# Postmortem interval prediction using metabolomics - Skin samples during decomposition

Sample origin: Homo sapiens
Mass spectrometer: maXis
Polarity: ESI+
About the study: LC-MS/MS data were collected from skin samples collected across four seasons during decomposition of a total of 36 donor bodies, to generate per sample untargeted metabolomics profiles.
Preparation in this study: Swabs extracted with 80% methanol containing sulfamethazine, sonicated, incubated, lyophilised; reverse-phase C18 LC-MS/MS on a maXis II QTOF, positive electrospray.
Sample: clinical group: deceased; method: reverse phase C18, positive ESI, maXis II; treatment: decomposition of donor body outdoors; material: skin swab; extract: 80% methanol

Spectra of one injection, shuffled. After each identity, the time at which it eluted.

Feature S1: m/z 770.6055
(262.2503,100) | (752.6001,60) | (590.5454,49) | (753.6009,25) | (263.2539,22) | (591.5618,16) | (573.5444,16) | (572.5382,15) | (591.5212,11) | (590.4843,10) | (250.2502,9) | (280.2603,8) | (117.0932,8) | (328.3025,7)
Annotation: Ion C44H84NO9+, likely [M+H]+ of C44H83NO9; structure open. Likely class: Sphingolipids. Estimated probability 0.95. Retention time: 9.45 min.
Annotated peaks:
752.6001 C44H82NO8+ (loss of H2O)
591.5212 C34H71O7+
590.5454 C38H72NO3+
572.5382 C38H70NO2+
328.3025 C23H38N+
262.2503 C18H32N+

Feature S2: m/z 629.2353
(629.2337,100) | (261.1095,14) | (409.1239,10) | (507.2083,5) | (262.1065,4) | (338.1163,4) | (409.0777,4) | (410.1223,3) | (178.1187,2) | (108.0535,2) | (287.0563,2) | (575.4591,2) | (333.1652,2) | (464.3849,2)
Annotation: The ion is C36H37O10+. This ion alone may not settle the call. Estimated probability 0.92. Retention time: 7.03 min.
Annotated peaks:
629.2337 C36H37O10+ precursor
409.1239 C23H21O7+
333.1652 C26H21+
287.0563 C15H11O6+
261.1095 C15H17O4+

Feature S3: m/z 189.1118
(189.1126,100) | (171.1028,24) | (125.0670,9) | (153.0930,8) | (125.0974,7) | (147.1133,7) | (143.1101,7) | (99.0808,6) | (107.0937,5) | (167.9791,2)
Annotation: Ion C9H17O4+, likely [M+H]+ of C9H16O4; structure open. Estimated probability 0.96. Retention time: 3.07 min.
Annotated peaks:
189.1126 C9H17O4+ precursor
171.1028 C9H15O3+ (loss of H2O)
125.0974 C8H13O+ (loss of CH2O2 + H2O)
99.0808 C6H11O+ (loss of C3H6O3)
Structure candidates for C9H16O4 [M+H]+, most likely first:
Azelaic acid, O=C(O)CCCCCCCC(=O)O: 19%
not listed: 81%

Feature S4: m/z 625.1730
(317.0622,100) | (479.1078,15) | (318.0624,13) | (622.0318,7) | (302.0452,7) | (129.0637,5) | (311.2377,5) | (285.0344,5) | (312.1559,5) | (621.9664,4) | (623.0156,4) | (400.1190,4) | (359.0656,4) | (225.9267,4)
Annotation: The ion is C28H33O16+. Likely class: Flavonoids. Estimated probability 0.99. Retention time: 2.92 min.
Annotated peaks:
479.1078 C18H23O15+

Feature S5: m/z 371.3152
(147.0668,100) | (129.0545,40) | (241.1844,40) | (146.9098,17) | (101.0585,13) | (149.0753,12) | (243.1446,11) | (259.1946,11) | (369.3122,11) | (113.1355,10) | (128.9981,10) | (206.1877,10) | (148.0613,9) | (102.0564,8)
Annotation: The ion is C22H43O4+. Estimated probability 0.96. Retention time: 8.40 min.
Annotated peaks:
147.0668 C6H11O4+
129.0545 C6H9O3+
101.0585 C5H9O2+
